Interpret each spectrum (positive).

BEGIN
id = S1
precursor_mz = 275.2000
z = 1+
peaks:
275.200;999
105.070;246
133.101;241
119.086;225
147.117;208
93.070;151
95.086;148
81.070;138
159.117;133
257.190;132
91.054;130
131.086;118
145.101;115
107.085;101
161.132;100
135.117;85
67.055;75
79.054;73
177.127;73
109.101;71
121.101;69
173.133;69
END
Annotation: Ion formula C18H27O2+; adduct and structure open. Likely class: Fatty Acyls. Eluted at 4.5 min.
Peaks: 67.055: C5H7+ | 79.054: C6H7+ | 81.070: C6H9+ | 91.054: C7H7+ | 93.070: C7H9+ | 95.086: C7H11+ | 105.070: C8H9+ | 107.085: C8H11+ | 109.101: C8H13+ | 119.086: C9H11+ | 121.101: C9H13+ | 131.086: C10H11+ | 133.101: C10H13+ | 135.117: C10H15+ | 145.101: C11H13+ | 147.117: C11H15+ | 159.117: C12H15+ | 161.132: C12H17+ | 173.133: C13H17+ | 177.127: C12H17O+ (loss of C6H10O) | 257.190: C18H25O+ (loss of H2O) | 275.200: precursor

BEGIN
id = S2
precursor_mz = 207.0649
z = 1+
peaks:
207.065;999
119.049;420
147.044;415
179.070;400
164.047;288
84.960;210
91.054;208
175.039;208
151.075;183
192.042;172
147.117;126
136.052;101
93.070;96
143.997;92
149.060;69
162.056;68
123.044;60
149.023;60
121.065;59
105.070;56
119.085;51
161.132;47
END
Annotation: Ion formula C11H11O4+; adduct and structure open. Eluted at 4.7 min.
Peaks: 91.054: C7H7+ | 93.070: C7H9+ | 105.070: C8H9+ | 119.049: C8H7O+ (loss of C3H4O3) | 119.085: C9H11+ (loss of C2O4) | 121.065: C8H9O+ (loss of C3H2O3) | 123.044: C7H7O2+ (loss of C4H4O2) | 136.052: C8H8O2+• | 147.044: C9H7O2+ (loss of C2H4O2) | 149.023: C8H5O3+ (loss of C3H6O) | 149.060: C9H9O2+ (loss of C2H2O2) | 151.075: C9H11O2+ (loss of C2O2) | 164.047: C9H8O3+• | 175.039: C10H7O3+ (loss of CH4O) | 179.070: C10H11O3+ (loss of CO) | 192.042: C10H8O4+• | 207.065: precursor

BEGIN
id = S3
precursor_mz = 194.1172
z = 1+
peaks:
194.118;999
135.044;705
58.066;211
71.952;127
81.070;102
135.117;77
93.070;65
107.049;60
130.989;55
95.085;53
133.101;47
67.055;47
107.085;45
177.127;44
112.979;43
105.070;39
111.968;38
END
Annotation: Ion formula C11H16NO2+; adduct and structure open. Eluted at 5.0 min.
Peaks: 58.066: C3H8N+ | 67.055: C5H7+ | 81.070: C6H9+ | 93.070: C7H9+ | 95.085: C7H11+ (loss of C4H5NO2) | 105.070: C8H9+ (loss of C3H7NO2) | 107.049: C7H7O+ (loss of C4H9NO) | 107.085: C8H11+ (loss of C3H5NO2) | 133.101: C10H13+ (loss of CH3NO2) | 135.044: C8H7O2+ (loss of C3H9N) | 135.117: C10H15+ (loss of CHNO2) | 194.118: precursor
Structure candidates for C11H16NO2 [M]+, most likely first: (4-carboxyphenyl)methyl-trimethylazanium, C[N+](C)(C)Cc1ccc(C(=O)O)cc1, p=0.30 | not listed, p=0.70

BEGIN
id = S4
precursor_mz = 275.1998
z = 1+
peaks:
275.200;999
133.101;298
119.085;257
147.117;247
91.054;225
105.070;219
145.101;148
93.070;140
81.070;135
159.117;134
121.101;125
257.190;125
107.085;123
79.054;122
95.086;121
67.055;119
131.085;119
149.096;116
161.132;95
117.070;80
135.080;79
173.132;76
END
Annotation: Ion formula C18H27O2+; adduct and structure open. Likely class: Fatty Acyls. Eluted at 5.2 min.
Peaks: 67.055: C5H7+ | 79.054: C6H7+ | 81.070: C6H9+ | 91.054: C7H7+ | 93.070: C7H9+ | 95.086: C7H11+ | 105.070: C8H9+ | 107.085: C8H11+ | 117.070: C9H9+ | 119.085: C9H11+ | 121.101: C9H13+ | 131.085: C10H11+ | 133.101: C10H13+ | 135.080: C9H11O+ | 145.101: C11H13+ | 147.117: C11H15+ | 149.096: C10H13O+ | 159.117: C12H15+ | 161.132: C12H17+ | 173.132: C13H17+ | 257.190: C18H25O+ (loss of H2O) | 275.200: precursor

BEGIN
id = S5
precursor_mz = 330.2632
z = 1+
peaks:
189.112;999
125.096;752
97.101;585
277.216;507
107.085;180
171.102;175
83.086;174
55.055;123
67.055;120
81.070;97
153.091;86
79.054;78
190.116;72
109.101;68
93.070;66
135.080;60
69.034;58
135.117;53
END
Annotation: Ion formula C18H36NO4+; adduct and structure open. Likely class: Fatty Acyls. Eluted at 5.4 min.
Peaks: 55.055: C4H7+ | 67.055: C5H7+ | 69.034: C4H5O+ | 79.054: C6H7+ | 81.070: C6H9+ | 83.086: C6H11+ | 93.070: C7H9+ | 97.101: C7H13+ | 107.085: C8H11+ | 109.101: C8H13+ | 125.096: C8H13O+ | 135.080: C9H11O+ | 135.117: C10H15+ | 153.091: C9H13O2+ | 171.102: C9H15O3+ | 189.112: C9H17O4+ | 277.216: C18H29O2+ (loss of 2 H2O + NH3)

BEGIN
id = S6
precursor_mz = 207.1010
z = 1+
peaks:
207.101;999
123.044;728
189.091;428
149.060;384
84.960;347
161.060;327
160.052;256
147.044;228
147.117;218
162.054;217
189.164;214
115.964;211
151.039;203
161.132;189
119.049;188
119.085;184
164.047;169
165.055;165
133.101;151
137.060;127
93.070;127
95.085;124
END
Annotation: Ion formula C12H15O3+; adduct and structure open. Eluted at 5.4 min.
Peaks: 93.070: C7H9+ | 95.085: C7H11+ | 119.049: C8H7O+ (loss of C4H8O2) | 119.085: C9H11+ (loss of C3H4O3) | 123.044: C7H7O2+ (loss of C5H8O) | 133.101: C10H13+ (loss of C2H2O3) | 137.060: C8H9O2+ (loss of C4H6O) | 147.044: C9H7O2+ (loss of C3H8O) | 149.060: C9H9O2+ (loss of C3H6O) | 151.039: C8H7O3+ (loss of C4H8) | 160.052: C10H8O2+• | 161.060: C10H9O2+ (loss of C2H6O) | 164.047: C9H8O3+• | 165.055: C9H9O3+ (loss of C3H6) | 189.091: C12H13O2+ (loss of H2O) | 207.101: precursor

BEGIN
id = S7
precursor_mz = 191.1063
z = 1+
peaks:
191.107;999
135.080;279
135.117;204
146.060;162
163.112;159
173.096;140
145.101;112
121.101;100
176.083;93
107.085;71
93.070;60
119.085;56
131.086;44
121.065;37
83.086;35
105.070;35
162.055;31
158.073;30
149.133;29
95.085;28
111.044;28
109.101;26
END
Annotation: Ion formula C12H15O2+; adduct and structure open. Eluted at 5.5 min.
Peaks: 83.086: C6H11+ | 93.070: C7H9+ (loss of C5H6O2) | 95.085: C7H11+ (loss of C5H4O2) | 105.070: C8H9+ (loss of C4H6O2) | 107.085: C8H11+ (loss of C4H4O2) | 109.101: C8H13+ (loss of C4H2O2) | 111.044: C6H7O2+ (loss of C6H8) | 119.085: C9H11+ (loss of C3H4O2) | 121.065: C8H9O+ (loss of C4H6O) | 121.101: C9H13+ (loss of C3H2O2) | 131.086: C10H11+ (loss of C2H4O2) | 135.080: C9H11O+ (loss of C3H4O) | 135.117: C10H15+ (loss of C2O2) | 145.101: C11H13+ (loss of CH2O2) | 158.073: C11H10O+• | 163.112: C11H15O+ (loss of CO) | 173.096: C12H13O+ (loss of H2O) | 176.083: C11H12O2+• | 191.107: precursor

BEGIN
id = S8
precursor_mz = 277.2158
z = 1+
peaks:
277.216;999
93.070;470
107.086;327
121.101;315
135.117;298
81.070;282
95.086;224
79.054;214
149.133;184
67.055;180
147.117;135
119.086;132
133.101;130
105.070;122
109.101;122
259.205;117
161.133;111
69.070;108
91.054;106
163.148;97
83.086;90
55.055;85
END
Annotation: Ion formula C18H29O2+; adduct and structure open. Eluted at 5.7 min.
Peaks: 55.055: C4H7+ | 67.055: C5H7+ | 69.070: C5H9+ | 79.054: C6H7+ | 81.070: C6H9+ | 83.086: C6H11+ | 91.054: C7H7+ | 93.070: C7H9+ | 95.086: C7H11+ | 105.070: C8H9+ | 107.086: C8H11+ | 109.101: C8H13+ | 119.086: C9H11+ | 121.101: C9H13+ | 133.101: C10H13+ | 135.117: C10H15+ | 147.117: C11H15+ | 149.133: C11H17+ | 161.133: C12H17+ | 163.148: C12H19+ | 259.205: C18H27O+ (loss of H2O) | 277.216: precursor

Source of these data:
Source: Homo sapiens
Acquired on: Q Exactive
Preparation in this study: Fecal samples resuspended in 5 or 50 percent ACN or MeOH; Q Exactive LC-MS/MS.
Extract: 50% methanol
Material: feces
Title: Fecal characterization test dataset
Accession: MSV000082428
